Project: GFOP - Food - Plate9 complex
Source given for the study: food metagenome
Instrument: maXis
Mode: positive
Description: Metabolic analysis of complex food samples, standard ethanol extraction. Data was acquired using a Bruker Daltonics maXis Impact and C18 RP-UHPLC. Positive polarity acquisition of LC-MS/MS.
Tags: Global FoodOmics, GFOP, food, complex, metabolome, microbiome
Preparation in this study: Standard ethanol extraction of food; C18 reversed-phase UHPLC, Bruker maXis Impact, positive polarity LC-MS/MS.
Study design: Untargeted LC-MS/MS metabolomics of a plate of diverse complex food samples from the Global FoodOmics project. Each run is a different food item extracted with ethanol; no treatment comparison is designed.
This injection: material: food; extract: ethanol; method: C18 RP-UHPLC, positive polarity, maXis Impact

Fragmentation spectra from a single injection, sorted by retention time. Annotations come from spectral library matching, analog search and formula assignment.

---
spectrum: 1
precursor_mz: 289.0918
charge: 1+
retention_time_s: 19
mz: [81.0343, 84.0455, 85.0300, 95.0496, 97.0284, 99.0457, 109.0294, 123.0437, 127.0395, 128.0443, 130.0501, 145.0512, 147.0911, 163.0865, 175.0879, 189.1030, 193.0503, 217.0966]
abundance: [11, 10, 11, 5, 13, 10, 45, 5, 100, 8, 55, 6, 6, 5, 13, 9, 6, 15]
Peaks explained: 127.0395 C6H7O3+, 109.0294 C6H5O2+, 97.0284 C5H5O2+, 81.0343 C5H5O+. The ion is C12H17O8+.

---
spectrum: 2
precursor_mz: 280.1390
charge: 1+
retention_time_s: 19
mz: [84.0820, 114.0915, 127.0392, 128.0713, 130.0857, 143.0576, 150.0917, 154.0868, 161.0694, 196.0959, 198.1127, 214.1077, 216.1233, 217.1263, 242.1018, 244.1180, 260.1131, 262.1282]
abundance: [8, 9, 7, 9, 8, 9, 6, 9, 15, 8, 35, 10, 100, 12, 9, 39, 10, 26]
Assigned ions: 244.1180 C11H18NO5+, 216.1233 C10H18NO4+, 198.1127 C10H16NO3+. Likely formula C11H21NO7 ([M+H]+, ion C11H22NO7+). Likely class: Carboxylic acids and derivatives.
Chance of each structure for C11H21NO7 [M+H]+: CC(C)C(NCC(=O)C(O)C(O)C(O)CO)C(=O)O, p=0.22 | N-(1-Deoxy-1-fructosyl)valine, CC(C)C(NCC1(O)OC(CO)C(O)C1O)C(=O)O, p=0.20 | N-(1-deoxy-fructopyranos-1-yl)-valine betaine, CC(C)C(NCC1(O)OCC(O)C(O)C1O)C(=O)O, p=0.19 | CC(C)C(NC(C=O)C(O)C(O)C(O)CO)C(=O)O, p=0.08 | other, p=0.31

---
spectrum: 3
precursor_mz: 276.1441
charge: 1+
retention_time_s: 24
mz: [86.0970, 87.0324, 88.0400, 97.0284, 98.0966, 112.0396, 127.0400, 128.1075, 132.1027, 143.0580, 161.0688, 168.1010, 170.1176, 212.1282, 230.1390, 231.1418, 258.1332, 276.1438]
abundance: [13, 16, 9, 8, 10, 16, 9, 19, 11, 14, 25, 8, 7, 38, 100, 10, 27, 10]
The ion is C12H22NO6+. Likely class: Carboxylic acids and derivatives.

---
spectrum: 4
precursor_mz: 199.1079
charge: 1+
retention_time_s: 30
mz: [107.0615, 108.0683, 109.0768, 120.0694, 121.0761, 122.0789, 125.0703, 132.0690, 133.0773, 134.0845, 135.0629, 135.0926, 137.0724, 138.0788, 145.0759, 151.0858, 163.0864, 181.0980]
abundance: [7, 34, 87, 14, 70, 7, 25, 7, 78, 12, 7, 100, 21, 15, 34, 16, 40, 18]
Fragments: 135.0926 C8H11N2+, 133.0773 C8H9N2+, 109.0768 C6H9N2+. Likely formula C9H14N2O3 ([M+H]+, ion C9H15N2O3+). Likely class: Diazines.
Chance of each structure for C9H14N2O3 [M+H]+: 2-Methyl-3-(2',3',4'-trihydroxybutyl)pyrazine, Cc1nccnc1CC(O)C(O)CO, p=0.36 | 4-(6-methylpyrazin-2-yl)butane-1,2,3-triol, Cc1cncc(CC(O)C(O)CO)n1, p=0.17 | other, p=0.47

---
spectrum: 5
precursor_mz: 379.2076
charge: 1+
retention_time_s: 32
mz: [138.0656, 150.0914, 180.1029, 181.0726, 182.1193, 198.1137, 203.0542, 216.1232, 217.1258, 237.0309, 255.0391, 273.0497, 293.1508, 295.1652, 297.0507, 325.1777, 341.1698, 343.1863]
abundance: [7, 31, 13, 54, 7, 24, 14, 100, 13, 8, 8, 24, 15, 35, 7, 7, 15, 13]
Likely formula C16H30N2O8 ([M+H]+, ion C16H31N2O8+). Likely class: Carboxylic acids and derivatives.
Chance of each structure for C16H30N2O8 [M+H]+: CC(C)C(NC(=O)C(NCC(=O)C(O)C(O)C(O)CO)C(C)C)C(=O)O (in silico), p=0.10 | CC(C)C(NC(=O)C(NCC1(O)OCC(O)C(O)C1O)C(C)C)C(=O)O (in silico), p=0.04 | other, p=0.86

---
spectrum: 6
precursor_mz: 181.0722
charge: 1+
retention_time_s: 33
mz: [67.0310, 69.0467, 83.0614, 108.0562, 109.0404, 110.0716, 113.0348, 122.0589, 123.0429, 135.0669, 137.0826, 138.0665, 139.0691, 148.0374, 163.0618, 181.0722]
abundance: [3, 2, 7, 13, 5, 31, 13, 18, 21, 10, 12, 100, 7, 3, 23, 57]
[M+H]+, C7H8N4O2, Cn1cnc2c1c(=O)[nH]c(=O)n2C, Theobromine [level 2]. Belongs to Imidazopyrimidines.

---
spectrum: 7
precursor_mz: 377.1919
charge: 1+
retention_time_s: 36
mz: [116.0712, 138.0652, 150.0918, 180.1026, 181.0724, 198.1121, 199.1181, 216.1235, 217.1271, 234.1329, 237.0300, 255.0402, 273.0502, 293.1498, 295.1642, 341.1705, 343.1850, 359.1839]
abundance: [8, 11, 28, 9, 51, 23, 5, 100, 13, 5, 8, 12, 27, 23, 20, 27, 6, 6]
Likely formula C16H28N2O8 ([M+H]+, ion C16H29N2O8+). Likely class: Carboxylic acids and derivatives.
Chance of each structure for C16H28N2O8 [M+H]+: CC(C)C(NCC(=O)C(O)C(O)C(O)CO)C(=O)N1CCCC1C(=O)O (in silico), p=0.17 | other, p=0.83

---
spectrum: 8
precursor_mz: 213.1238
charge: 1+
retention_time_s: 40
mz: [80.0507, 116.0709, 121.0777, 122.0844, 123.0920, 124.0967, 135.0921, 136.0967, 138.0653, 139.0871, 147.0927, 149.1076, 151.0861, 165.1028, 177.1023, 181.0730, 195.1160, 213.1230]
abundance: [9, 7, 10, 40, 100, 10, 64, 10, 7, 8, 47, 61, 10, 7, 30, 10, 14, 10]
Likely formula C10H16N2O3 ([M+H]+, ion C10H17N2O3+). Likely class: Diazines.
Chance of each structure for C10H16N2O3 [M+H]+: 4-(5,6-dimethylpyrazin-2-yl)butane-1,2,3-triol, Cc1ncc(CC(O)C(O)CO)nc1C, p=0.13 | Cc1cnc(C)c(CC(O)C(O)CO)n1 (in silico), p=0.06 | Cc1cnc(CC(O)C(O)CO)c(C)n1 (in silico), p=0.03 | other, p=0.78

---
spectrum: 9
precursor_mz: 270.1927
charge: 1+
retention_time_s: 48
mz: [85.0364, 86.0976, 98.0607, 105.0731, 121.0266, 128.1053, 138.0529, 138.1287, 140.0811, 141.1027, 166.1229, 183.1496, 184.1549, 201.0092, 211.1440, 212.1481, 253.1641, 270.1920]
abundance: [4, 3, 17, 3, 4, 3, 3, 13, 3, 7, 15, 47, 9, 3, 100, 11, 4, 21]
Fragments: 211.1440 C11H19N2O2+, 183.1496 C10H19N2O+. Likely formula C12H23N5O2 ([M+H]+, ion C12H24N5O2+). Likely class: Carboxylic acids and derivatives.
Chance of each structure for C12H23N5O2 [M+H]+: cyclo(L-Leu-Arg), CC(C)CC1NC(=O)C(CCCNC(=N)N)NC1=O, p=0.44 | CCC(C)C1NC(=O)C(CCCNC(=N)N)NC1=O (in silico), p=0.07 | other, p=0.49

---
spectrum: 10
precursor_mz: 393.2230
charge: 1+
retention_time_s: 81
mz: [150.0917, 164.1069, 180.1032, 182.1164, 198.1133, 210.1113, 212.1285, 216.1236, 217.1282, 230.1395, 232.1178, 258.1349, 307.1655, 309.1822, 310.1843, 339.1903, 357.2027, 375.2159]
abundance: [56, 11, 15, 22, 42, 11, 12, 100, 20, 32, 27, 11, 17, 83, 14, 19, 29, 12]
Likely formula C17H32N2O8 ([M+H]+, ion C17H33N2O8+). Likely class: Carboxylic acids and derivatives.

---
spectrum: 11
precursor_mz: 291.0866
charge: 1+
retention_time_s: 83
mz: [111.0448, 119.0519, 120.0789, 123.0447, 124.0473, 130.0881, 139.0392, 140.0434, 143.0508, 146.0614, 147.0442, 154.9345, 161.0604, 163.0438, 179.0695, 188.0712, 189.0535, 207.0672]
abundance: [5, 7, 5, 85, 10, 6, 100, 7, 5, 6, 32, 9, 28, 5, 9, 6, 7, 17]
epicatechin, C15H14O6, [M+H]+, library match (level 2). SMILES c1(O)ccc(C2Oc3cc(O)cc(O)c3CC2O)cc1O The spectrum does not separate it from 3`,4,4`,5,7-Pentahydroxyflavan (Oc1cc(O)c2c(c1)OC(c1ccc(O)c(O)c1)CC2O). Class: Phenylpropanoids and polyketides > Flavonoids.

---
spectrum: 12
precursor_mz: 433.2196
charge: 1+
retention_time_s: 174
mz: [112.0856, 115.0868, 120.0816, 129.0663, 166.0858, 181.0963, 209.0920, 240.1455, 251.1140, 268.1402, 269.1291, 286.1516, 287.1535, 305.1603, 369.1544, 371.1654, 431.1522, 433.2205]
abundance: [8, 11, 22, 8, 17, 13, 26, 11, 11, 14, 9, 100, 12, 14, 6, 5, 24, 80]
Likely formula C20H28N6O5 ([M+H]+, ion C20H29N6O5+). Likely class: Polypeptides.
Chance of each structure: N=C(N)NCCCC(NC(=O)C1CCC(=O)N1)C(=O)NC(Cc1ccccc1)C(=O)O as [M+H]+ (in silico), p=0.14 | Glu-Arg-Phe, NC(N)=NCCCC(NC(=O)C(N)CCC(=O)O)C(=O)NC(Cc1ccccc1)C(=O)O as [M+H-H2O]+, p=0.04 | other, p=0.82

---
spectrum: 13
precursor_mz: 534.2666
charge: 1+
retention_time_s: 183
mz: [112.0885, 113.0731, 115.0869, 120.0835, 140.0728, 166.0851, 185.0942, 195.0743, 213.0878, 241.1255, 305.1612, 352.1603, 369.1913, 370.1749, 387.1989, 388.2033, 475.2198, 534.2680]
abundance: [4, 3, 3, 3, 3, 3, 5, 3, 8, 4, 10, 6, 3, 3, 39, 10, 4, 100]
Likely formula C24H35N7O7 ([M+H]+, ion C24H36N7O7+).
Chance of each structure for C24H35N7O7 [M+H]+: CC(O)C(NC(=O)C1CCC(=O)N1)C(=O)NC(CCCNC(=N)N)C(=O)NC(Cc1ccccc1)C(=O)O (in silico), p=0.17 | other, p=0.83

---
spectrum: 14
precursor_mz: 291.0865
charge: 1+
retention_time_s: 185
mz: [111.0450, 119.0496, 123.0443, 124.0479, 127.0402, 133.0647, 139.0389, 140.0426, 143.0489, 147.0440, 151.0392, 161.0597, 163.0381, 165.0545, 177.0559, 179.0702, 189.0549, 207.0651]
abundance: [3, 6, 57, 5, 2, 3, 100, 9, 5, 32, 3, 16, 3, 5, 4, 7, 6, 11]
Fragment formulas: 139.0389 C7H7O3+, 123.0443 C7H7O2+. epicatechin, C15H14O6, [M+H]+, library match (level 2). SMILES Oc1cc(O)c2c(c1)OC(c1ccc(O)c(O)c1)C(O)C2 The isomer 3`,4,4`,5,7-Pentahydroxyflavan (Oc1cc(O)c2c(c1)OC(c1ccc(O)c(O)c1)CC2O) fits about as well. Belongs to Phenylpropanoids and polyketides / Flavonoids.

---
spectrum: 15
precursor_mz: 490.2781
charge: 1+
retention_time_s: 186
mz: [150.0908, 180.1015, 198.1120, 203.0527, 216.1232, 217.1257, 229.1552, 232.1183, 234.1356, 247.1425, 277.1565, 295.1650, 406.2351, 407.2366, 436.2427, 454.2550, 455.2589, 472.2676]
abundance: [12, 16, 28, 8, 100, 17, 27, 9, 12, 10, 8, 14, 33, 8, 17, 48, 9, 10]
Likely formula C22H39N3O9 ([M+H]+, ion C22H40N3O9+). Likely class: Carboxylic acids and derivatives.
Chance of each structure for C22H39N3O9 [M+H]+: CC(C)CC(NC(=O)C1CCCN1C(=O)C(NCC(=O)C(O)C(O)C(O)CO)C(C)C)C(=O)O (in silico), p=0.06 | CCC(C)C(NC(=O)C1CCCN1C(=O)C(NCC(=O)C(O)C(O)C(O)CO)C(C)C)C(=O)O (in silico), p=0.05 | other, p=0.89

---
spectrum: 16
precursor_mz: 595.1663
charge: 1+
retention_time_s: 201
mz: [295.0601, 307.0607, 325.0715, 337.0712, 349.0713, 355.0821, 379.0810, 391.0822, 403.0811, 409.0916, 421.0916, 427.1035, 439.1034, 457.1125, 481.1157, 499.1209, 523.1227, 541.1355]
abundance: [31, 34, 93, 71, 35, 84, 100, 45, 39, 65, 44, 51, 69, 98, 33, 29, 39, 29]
Main product ions: 457.1125 C23H21O10+, 355.0821 C19H15O7+, 337.0712 C19H13O6+, 325.0715 C18H13O6+. Neutral formula C27H30O15 ([M+H]+); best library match Vicenin 2, SMILES O=c1cc(-c2ccc(O)cc2)oc2c(C3OC(CO)C(O)C(O)C3O)c(O)c(C3OC(CO)C(O)C(O)C3O)c(O)c12. Could also be 5,7-dihydroxy-3-(4-hydroxyphenyl)-6,8-bis[3,4,5-trihydroxy-6-(hydroxymethyl)oxan-2-yl]chromen-4-one (O=c1c(-c2ccc(O)cc2)coc2c(C3OC(CO)C(O)C(O)C3O)c(O)c(C3OC(CO)C(O)C(O)C3O)c(O)c12). Compound class: Phenylpropanoids and polyketides / Flavonoids.

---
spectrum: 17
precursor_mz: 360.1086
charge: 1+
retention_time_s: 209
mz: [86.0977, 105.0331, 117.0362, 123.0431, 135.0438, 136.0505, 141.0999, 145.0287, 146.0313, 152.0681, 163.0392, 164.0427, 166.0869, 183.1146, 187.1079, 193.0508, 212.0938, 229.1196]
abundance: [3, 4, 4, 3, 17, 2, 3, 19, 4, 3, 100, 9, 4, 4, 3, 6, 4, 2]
The ion is C18H18NO7+. Likely class: Carboxylic acids and derivatives.

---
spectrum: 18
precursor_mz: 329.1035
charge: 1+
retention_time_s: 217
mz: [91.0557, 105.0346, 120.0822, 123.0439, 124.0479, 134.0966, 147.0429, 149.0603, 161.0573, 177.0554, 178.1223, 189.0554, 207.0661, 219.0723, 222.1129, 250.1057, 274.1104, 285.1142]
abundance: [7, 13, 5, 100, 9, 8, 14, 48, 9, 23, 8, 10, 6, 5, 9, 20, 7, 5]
The ion is C18H17O6+.

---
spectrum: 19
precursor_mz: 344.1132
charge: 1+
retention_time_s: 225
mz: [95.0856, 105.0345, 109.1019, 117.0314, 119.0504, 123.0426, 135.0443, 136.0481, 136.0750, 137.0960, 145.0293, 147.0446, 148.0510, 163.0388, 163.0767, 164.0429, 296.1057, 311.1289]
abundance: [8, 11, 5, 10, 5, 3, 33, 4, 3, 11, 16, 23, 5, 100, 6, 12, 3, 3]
Fragments: 163.0388 C9H7O3+, 147.0446 C9H7O2+, 145.0293 C9H5O2+, 135.0443 C8H7O2+. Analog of Clovamide (O=C(C=Cc1ccc(O)c(O)c1)NC(Cc1ccc(O)c(O)c1)C(=O)O); mass difference -15.9949, -O. That gives C18H17NO6 ([M+H]+). The formula is firmer than the structure.

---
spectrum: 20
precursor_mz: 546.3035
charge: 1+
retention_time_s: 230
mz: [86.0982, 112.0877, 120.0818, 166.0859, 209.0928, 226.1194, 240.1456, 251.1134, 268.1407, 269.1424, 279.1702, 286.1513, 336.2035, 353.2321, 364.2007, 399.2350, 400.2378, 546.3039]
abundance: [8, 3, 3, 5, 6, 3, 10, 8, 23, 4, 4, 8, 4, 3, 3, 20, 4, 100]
Assigned ions: 399.2350 C17H31N6O5+, 336.2035 C16H26N5O3+, 286.1513 C11H20N5O4+, 268.1407 C11H18N5O3+, 209.0928 C10H13N2O3+, 166.0859 C9H12NO2+. Likely formula C26H39N7O6 ([M+H]+, ion C26H40N7O6+). Likely class: Polypeptides.
Chance of each structure for C26H39N7O6 [M+H]+: CC(C)CC(NC(=O)C(CCCNC(=N)N)NC(=O)C1CCC(=O)N1)C(=O)NC(Cc1ccccc1)C(=O)O (in silico), p=0.09 | CCC(C)C(NC(=O)C(CCCNC(=N)N)NC(=O)C1CCC(=O)N1)C(=O)NC(Cc1ccccc1)C(=O)O (in silico), p=0.08 | other, p=0.83
